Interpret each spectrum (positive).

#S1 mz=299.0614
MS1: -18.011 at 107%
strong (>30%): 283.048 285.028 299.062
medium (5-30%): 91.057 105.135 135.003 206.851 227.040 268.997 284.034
No annotation. Elutes at 16.1 min.

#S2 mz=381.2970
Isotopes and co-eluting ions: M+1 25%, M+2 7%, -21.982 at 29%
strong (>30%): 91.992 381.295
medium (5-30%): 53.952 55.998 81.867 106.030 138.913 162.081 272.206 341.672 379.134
No confident match or formula. Elutes at 17.0 min.

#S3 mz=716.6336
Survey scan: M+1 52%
strong (>30%): 135.116 [C10H15+] 147.117 [C11H15+] 161.132 [C12H17+] 369.351 [C27H45+]
medium (5-30%): 69.070 [C5H9+] 71.085 [C5H11+] 81.070 [C6H9+] 83.086 [C6H11+] 85.101 [C6H13+] 91.889 91.992 92.995 95.085 [C7H11+] 95.132 97.101 [C7H13+] 105.070 [C8H9+] 107.085 [C8H11+] 109.101 [C8H13+] 119.085 [C9H11+] 121.044 121.101 [C9H13+] 123.116 [C9H15+] 133.101 [C10H13+] 149.132 [C11H17+] 175.148 [C13H19+] 189.164 [C14H21+] 193.192 203.178 [C15H23+] 215.179 [C16H23+] 229.194 [C17H25+] 243.210 [C18H27+] 259.238 287.270 354.912 479.346 627.746
CE 22:5, C49H78O2, [M+NH4]+; cholesteryl ester by its class-specific fragments. Elutes at 16.4 min.

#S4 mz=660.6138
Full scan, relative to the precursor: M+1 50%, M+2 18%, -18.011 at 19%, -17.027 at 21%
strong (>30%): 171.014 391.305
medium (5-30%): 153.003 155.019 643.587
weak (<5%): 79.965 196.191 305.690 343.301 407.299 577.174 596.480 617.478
No annotation. Elutes at 16.2 min.

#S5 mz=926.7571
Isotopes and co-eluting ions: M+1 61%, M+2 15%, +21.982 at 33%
strong (>30%): 184.073 [C5H15NO4P+]
medium (5-30%): 86.096 [C5H12N+] 95.085 [C7H11+]
weak (<5%): 75.897 81.070 82.112 82.116 108.971 109.101 121.051 214.854 215.055 321.178 408.781 430.896
phosphatidylcholine; PC 46:2; C54H104NO8P; [M+H]+. Elutes at 17.0 min.

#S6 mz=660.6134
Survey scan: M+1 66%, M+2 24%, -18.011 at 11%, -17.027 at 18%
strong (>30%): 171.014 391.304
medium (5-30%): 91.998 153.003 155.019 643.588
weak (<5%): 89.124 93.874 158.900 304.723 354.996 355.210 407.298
Unknown. Elutes at 16.9 min.

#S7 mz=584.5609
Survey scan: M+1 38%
strong (>30%): 283.262 [C18H35O2+] 311.294 [C20H39O2+]
medium (5-30%): 88.998 90.987 168.213 356.011
The ion is C36H74NO4+. Class: Fatty Acyls. (p = 0.94). Elutes at 16.6 min.
Possible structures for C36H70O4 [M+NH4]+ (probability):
2-hexadecanoyloxyethyl octadecanoate, CCCCCCCCCCCCCCCCCC(=O)OCCOC(=O)CCCCCCCCCCCCCCC, p=11%
dipentadecan-7-yl hexanedioate, CCCCCCCCC(CCCCCC)OC(=O)CCCCC(=O)OC(CCCCCC)CCCCCCCC, p=7%
ethyl 12-hexadecanoyloxyoctadecanoate, CCCCCCCCCCCCCCCC(=O)OC(CCCCCC)CCCCCCCCCCC(=O)OCC, p=6%
3-hexadecanoyloxybutyl hexadecanoate, CCCCCCCCCCCCCCCC(=O)OCCC(C)OC(=O)CCCCCCCCCCCCCCC, p=6%
dipentadecan-8-yl hexanedioate, CCCCCCCC(CCCCCCC)OC(=O)CCCCC(=O)OC(CCCCCCC)CCCCCCC, p=4%
other, p=66%

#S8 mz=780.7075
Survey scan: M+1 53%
strong (>30%): 57.070 [C4H9+] 69.070 [C5H9+] 71.086 [C5H11+] 81.070 [C6H9+] 83.085 [C6H11+] 85.101 [C6H13+] 95.085 [C7H11+] 97.101 [C7H13+] 121.100 [C9H13+] 135.116 [C10H15+] 137.133 [C10H17+] 194.189 [C13H24N+] 216.885 216.906 227.146 263.266 509.457 535.471 [C34H63O4+] 549.480
medium (5-30%): 54.957 66.052
The ion is C48H94NO6+. Class: Glycerolipids. (p = 1.00). Elutes at 16.5 min.

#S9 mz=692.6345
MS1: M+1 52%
strong (>30%): 369.351 [C27H45+]
medium (5-30%): 81.070 [C6H9+] 83.086 [C6H11+] 88.964 95.085 [C7H11+] 109.101 [C8H13+] 123.116 [C9H15+] 131.983 133.101 [C10H13+] 135.117 [C10H15+] 144.168 147.116 [C11H15+] 149.197 161.132 [C12H17+] 165.003 175.148 [C13H19+] 203.180 [C15H23+] 216.145 243.210 [C18H27+] 356.778 541.879 597.751
[M+NH4]+ of CE 20:3, C47H78O2 (rule-based lipid annotation). Elutes at 16.8 min.

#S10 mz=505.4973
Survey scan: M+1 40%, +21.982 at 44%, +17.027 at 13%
strong (>30%): 55.054 [C4H7+] 57.070 [C4H9+] 69.070 [C5H9+] 79.088 83.085 [C6H11+] 97.101 [C7H13+] 109.101 [C8H13+] 121.101 [C9H13+] 129.070 135.116 [C10H15+] 163.923 191.179 [C14H23+] 232.980 247.041 280.010
Best ion formula, uncertain: C34H65O2+. (p = 0.58). Elutes at 17.0 min.

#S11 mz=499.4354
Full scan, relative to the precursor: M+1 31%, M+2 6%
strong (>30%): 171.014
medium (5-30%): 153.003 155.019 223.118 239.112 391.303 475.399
Unknown. Elutes at 16.4 min.

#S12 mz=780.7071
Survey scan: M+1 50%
strong (>30%): 57.070 [C4H9+] 69.070 [C5H9+] 71.085 [C5H11+] 81.070 [C6H9+] 83.085 [C6H11+] 85.101 [C6H13+] 95.085 [C7H11+] 97.101 [C7H13+] 123.117 [C9H15+] 217.874 507.437 509.453 535.469
medium (5-30%): 109.100 [C8H13+] 137.132 [C10H17+]
Ion C48H94NO6+, likely [M+NH4]+ of C48H90O6; structure open. Class: Glycerolipids. (p = 0.94). Elutes at 17.0 min.

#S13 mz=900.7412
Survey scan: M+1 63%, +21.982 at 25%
strong (>30%): 184.073 [C5H15NO4P+]
medium (5-30%): 86.096 [C5H12N+]
weak (<5%): 125.000
Ion C52H103NO8P+, likely [M+H]+ of C52H102NO8P; structure open. Class: Glycerophospholipids. (p = 1.00). Elutes at 16.9 min.

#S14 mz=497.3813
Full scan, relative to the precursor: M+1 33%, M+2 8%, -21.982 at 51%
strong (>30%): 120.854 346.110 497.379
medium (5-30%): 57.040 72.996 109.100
Unknown. Elutes at 17.1 min.

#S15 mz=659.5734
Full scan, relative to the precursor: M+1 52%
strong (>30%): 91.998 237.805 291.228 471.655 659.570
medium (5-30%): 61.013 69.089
Unassigned. Elutes at 16.4 min.

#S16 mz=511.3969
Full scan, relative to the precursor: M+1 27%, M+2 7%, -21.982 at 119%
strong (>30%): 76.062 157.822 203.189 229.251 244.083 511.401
Unknown. Elutes at 16.1 min.

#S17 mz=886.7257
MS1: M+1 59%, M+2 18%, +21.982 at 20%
strong (>30%): 184.073 [C5H15NO4P+]
medium (5-30%): 86.096 [C5H12N+] 483.042 604.723 608.491 671.442
weak (<5%): 122.946
Level 3: PC 43:1 | C51H100NO8P | [M+H]+. Only the total of carbons and double bonds is known. Elutes at 16.2 min.

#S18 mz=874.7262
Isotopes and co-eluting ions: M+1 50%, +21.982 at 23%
strong (>30%): 184.073 [C5H15NO4P+]
medium (5-30%): 86.096 [C5H12N+]
Ion C50H101NO8P+, likely [M+H]+ of C50H100NO8P; structure open. Class: Glycerophospholipids. (p = 1.00). Elutes at 16.7 min.

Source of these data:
Sample origin: Homo sapiens
Acquired on: Thermo Q Exactive Orbitrap
Treatment: 13C3 serine tracer
Strain: A549
Material: lung cancer cells
Method: reversed phase C18, positive mode
Time: 24 hours
Genotype: wild type
Dataset: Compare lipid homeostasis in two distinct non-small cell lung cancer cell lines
